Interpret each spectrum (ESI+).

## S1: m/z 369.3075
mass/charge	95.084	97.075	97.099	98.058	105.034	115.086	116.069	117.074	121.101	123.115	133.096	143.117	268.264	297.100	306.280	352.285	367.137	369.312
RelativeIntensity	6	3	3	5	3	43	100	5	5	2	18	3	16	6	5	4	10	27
annotation	C7H11+	C5H9N2+	C7H13+	C5H8NO+	-	C5H11N2O+	C5H10NO2+	-	C9H13+	C9H15+	C5H13N2O2+	-	-	-	C20H36NO+	C21H38NO3+	-	C21H41N2O3+ (precursor)
Assignment: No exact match. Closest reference: FA 13:1 amide of ornithine ([M+H]+ 327.2642), shifted by +42.0470 (+C3H6). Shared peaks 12, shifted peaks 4. So [M+H]+ of C21H40N2O3. Suggests C3H6 more (longer chain). The scaffold is a hypothesis. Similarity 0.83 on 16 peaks. Eluted at 562 s.

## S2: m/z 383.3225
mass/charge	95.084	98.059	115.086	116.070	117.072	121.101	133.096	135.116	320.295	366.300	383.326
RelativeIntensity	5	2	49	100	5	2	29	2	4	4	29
annotation	C7H11+	C5H8NO+	C5H11N2O+	C5H10NO2+	-	C9H13+	C5H13N2O2+	C10H15+	C21H38NO+	C22H40NO3+	C22H43N2O3+ (precursor)
Assignment: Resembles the [M+H]+ spectrum of FA 20:1 amide of ornithine (m/z 425.3738); the precursor differs by -C3H6. 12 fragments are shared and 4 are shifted. That gives C22H42N2O3 ([M+H]+). Suggests C3H6 fewer (shorter chain). Eluted at 594 s.

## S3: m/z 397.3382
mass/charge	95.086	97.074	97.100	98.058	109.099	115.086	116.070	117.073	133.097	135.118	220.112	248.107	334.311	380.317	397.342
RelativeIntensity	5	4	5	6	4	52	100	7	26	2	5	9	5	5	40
annotation	C7H11+	C5H9N2+	C7H13+	C5H8NO+	C8H13+	C5H11N2O+	C5H10NO2+	-	C5H13N2O2+	C10H15+	-	-	C22H40NO+	C23H42NO3+	C23H45N2O3+ (precursor)
Assignment: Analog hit: FA 22:1 amide of ornithine | [M+H]+ | delta -56.0626 | -C4H8. 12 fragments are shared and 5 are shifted. Formula C23H44N2O3, [M+H]+. Likely change: C4H8 fewer (shorter chain). Eluted at 616 s.

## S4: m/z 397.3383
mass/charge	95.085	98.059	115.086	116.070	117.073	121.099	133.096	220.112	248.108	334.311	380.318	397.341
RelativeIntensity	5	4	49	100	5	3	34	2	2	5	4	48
annotation	C7H11+	C5H8NO+	C5H11N2O+	C5H10NO2+	-	C9H13+	C5H13N2O2+	-	-	C22H40NO+	C23H42NO3+	C23H45N2O3+ (precursor)
Assignment: Level 3: related to FA 19:2 amide of ornithine, with -C (-12.0000 Da). 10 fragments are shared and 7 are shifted. Ion C23H45N2O3+, neutral C23H44N2O3. Eluted at 618 s.

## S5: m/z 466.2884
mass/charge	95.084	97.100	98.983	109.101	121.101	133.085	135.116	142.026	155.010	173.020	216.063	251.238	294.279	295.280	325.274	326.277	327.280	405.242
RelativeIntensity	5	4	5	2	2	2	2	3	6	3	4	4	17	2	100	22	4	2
annotation	C7H11+	-	H4O4P+	-	-	-	-	-	C3H8O5P+	-	-	C17H31O+	C19H36NO+	-	C20H37O3+	-	-	-
Assignment: lysophosphatidylethanolamine; LPE 17:1; C22H44NO7P; [M+H]+. Eluted at 626 s.

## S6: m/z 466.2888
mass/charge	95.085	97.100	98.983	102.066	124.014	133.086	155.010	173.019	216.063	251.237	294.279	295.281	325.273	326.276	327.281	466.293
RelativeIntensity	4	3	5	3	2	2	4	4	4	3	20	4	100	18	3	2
annotation	-	-	H4O4P+	-	-	-	-	-	-	-	C19H36NO+	-	C20H37O3+	-	-	C22H45NO7P+ (precursor)
Assignment: Level 3: LPE 17:1 | C22H44NO7P | [M+H]+. Eluted at 628 s.

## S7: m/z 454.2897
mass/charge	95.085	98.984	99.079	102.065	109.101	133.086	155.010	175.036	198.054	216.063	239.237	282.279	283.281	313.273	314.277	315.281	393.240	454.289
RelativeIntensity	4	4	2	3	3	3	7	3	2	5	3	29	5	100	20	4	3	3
annotation	-	H4O4P+	-	-	-	-	C3H8O5P+	-	-	-	-	C18H36NO+	-	C19H37O3+	-	-	-	C21H45NO7P+ (precursor)
Assignment: Fragments are those of a lysophosphatidylethanolamine. Mass fits LPE 16:0, C21H44NO7P, as [M+H]+. Eluted at 638 s.

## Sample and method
Source: Photorhabdus or Xenorhabdus
Instrument: impact
Preparation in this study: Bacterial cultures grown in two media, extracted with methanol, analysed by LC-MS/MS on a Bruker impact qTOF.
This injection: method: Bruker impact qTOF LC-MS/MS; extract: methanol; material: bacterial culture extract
Dataset: PhotoXeno Thai screen
MassIVE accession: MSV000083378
